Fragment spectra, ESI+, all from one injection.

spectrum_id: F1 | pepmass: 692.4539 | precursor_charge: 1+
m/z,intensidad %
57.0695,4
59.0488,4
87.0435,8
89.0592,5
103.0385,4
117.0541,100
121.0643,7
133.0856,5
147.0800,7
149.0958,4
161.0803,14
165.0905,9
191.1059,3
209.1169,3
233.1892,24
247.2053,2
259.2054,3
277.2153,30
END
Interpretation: C35H66NO12+; most likely C35H62O12 as [M+NH4]+. No structure assigned. Likely class: Benzene and substituted derivatives. tR 1158 s.
Ranked candidates for C35H62O12 [M+NH4]+: COC(=O)COCCOCCOCCOCCOCCOCCOCCOCCOCCOc1ccc(C(C)(C)CC(C)(C)C)cc1 (in silico): 0.20; CCCCCCCCc1ccc(OCCOCCOCCOCCOCCOCCOCCOCCOCCOCC(=O)OC)cc1: 0.06; not listed: 0.74
Peaks: 57.0695 C4H9+; 59.0488 C3H7O+; 87.0435 C4H7O2+; 89.0592 C4H9O2+; 103.0385 C4H7O3+; 117.0541 C5H9O3+; 121.0643 C8H9O+; 133.0856 C6H13O3+; 147.0800 C10H11O+; 161.0803 C7H13O4+; 165.0905 C10H13O2+; 233.1892 C16H25O+; 277.2153 C18H29O2+

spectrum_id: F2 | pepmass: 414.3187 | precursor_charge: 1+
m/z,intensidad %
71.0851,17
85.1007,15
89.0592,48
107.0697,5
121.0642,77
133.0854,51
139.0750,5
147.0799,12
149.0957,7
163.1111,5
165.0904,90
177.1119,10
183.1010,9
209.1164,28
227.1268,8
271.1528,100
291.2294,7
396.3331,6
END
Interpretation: Composition C23H44NO5+; not identified further. tR 1163 s.
Peaks: 71.0851 C5H11+; 85.1007 C6H13+; 107.0697 C4H11O3+; 121.0642 C8H9O+; 139.0750 C8H11O2+; 147.0799 C10H11O+; 149.0957 C10H13O+; 163.1111 C11H15O+; 165.0904 C10H13O2+; 183.1010 C10H15O3+; 209.1164 C12H17O3+; 227.1268 C12H19O4+; 271.1528 C14H23O5+

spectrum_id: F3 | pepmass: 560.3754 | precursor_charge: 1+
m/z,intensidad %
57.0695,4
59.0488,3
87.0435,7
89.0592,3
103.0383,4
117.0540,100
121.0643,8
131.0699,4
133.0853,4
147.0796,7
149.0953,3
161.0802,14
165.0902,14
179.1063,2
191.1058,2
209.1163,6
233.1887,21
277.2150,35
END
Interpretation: C29H54NO9+; most likely C29H50O9 as [M+NH4]+. No structure assigned. Likely class: Benzene and substituted derivatives. tR 1167 s.
Ranked candidates for C29H50O9 [M+NH4]+: COC(=O)COCCOCCOCCOCCOCCOCCOc1ccc(C(C)(C)CC(C)(C)C)cc1 (in silico): 0.22; CCCCCCCCc1ccc(OCCOCCOCCOCCOCCOCCOCC(=O)OC)cc1: 0.04; not listed: 0.74
Peaks: 87.0435 C4H7O2+; 103.0383 C4H7O3+; 117.0540 C5H9O3+; 121.0643 C8H9O+; 131.0699 C6H11O3+; 147.0796 C10H11O+; 161.0802 C7H13O4+; 165.0902 C10H13O2+; 209.1163 C12H17O3+; 233.1887 C16H25O+; 277.2150 C18H29O2+

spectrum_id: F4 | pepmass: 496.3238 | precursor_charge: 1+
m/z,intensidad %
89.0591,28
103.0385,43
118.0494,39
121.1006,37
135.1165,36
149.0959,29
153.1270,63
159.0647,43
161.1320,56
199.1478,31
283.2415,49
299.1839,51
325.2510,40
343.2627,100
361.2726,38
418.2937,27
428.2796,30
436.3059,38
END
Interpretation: Composition C27H46NO7+; not identified further. tR 1182 s.
Peaks: 103.0385 C4H7O3+; 118.0494 C4H8NO3+; 121.1006 C9H13+; 135.1165 C10H15+; 149.0959 C10H13O+; 153.1270 C10H17O+; 159.0647 C7H11O4+; 161.1320 C12H17+; 199.1478 C15H19+; 283.2415 C21H31+; 299.1839 C16H27O5+; 343.2627 C23H35O2+; 361.2726 C23H37O3+; 418.2937 C25H40NO4+; 428.2796 C26H38NO4+; 436.3059 C25H42NO5+

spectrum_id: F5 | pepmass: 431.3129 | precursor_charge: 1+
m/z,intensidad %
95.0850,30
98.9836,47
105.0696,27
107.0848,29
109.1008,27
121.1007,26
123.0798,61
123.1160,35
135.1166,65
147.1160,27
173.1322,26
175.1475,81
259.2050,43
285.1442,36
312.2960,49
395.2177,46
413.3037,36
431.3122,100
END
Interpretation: Composition C27H43O4+; not identified further. tR 1187 s.
Peaks: 95.0850 C7H11+; 105.0696 C8H9+; 107.0848 C8H11+; 109.1008 C8H13+; 121.1007 C9H13+; 123.0798 C8H11O+; 123.1160 C9H15+; 135.1166 C10H15+; 147.1160 C11H15+; 173.1322 C13H17+; 175.1475 C13H19+; 259.2050 C18H27O+; 413.3037 C27H41O3+; 431.3122 C27H43O4+ (precursor)

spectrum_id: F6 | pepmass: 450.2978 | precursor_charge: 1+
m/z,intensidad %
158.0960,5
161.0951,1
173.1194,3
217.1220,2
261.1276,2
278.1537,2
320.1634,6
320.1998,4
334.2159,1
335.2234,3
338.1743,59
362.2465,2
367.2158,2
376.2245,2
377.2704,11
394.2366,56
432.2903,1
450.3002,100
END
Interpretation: C29H40NO3+; most likely C29H39NO3 as [M+H]+. No structure assigned. tR 1189 s.
Peaks: 158.0960 C11H12N+; 320.1634 C21H22NO2+; 320.1998 C22H26NO+; 338.1743 C21H24NO3+; 377.2704 C26H35NO+•; 394.2366 C25H32NO3+; 450.3002 C29H40NO3+ (precursor)

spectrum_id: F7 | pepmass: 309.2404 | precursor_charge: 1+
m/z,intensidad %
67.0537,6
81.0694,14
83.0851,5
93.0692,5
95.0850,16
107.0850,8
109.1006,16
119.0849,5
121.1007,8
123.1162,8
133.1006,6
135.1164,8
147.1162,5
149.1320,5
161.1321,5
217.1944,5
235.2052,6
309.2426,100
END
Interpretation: Composition C19H33O3+; not identified further. tR 1221 s.
Peaks: 67.0537 C5H7+; 81.0694 C6H9+; 83.0851 C6H11+; 93.0692 C7H9+; 95.0850 C7H11+; 107.0850 C8H11+; 109.1006 C8H13+; 119.0849 C9H11+; 121.1007 C9H13+; 123.1162 C9H15+; 133.1006 C10H13+; 135.1164 C10H15+; 147.1162 C11H15+; 149.1320 C11H17+; 161.1321 C12H17+; 217.1944 C16H25+; 235.2052 C16H27O+; 309.2426 C19H33O3+ (precursor)

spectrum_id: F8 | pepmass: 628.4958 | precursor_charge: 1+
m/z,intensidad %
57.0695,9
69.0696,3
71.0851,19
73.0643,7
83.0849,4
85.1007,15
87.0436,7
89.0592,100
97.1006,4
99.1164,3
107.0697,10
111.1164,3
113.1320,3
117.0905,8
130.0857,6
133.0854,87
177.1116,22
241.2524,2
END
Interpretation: Composition C32H70NO10+; not identified further. Likely class: Organooxygen compounds. tR 1228 s.
Peaks: 57.0695 C4H9+; 71.0851 C5H11+; 73.0643 C4H9O+; 85.1007 C6H13+; 87.0436 C4H7O2+; 89.0592 C4H9O2+; 97.1006 C7H13+; 107.0697 C4H11O3+; 117.0905 C6H13O2+; 133.0854 C6H13O3+; 177.1116 C8H17O4+

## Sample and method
Source given for the study: environmental samples
Mass spectrometer: LTQ Orbitrap Elite
Material: bulk seawater dissolved organic matter
Extract: solid phase extraction, PPL 200 mg
Study: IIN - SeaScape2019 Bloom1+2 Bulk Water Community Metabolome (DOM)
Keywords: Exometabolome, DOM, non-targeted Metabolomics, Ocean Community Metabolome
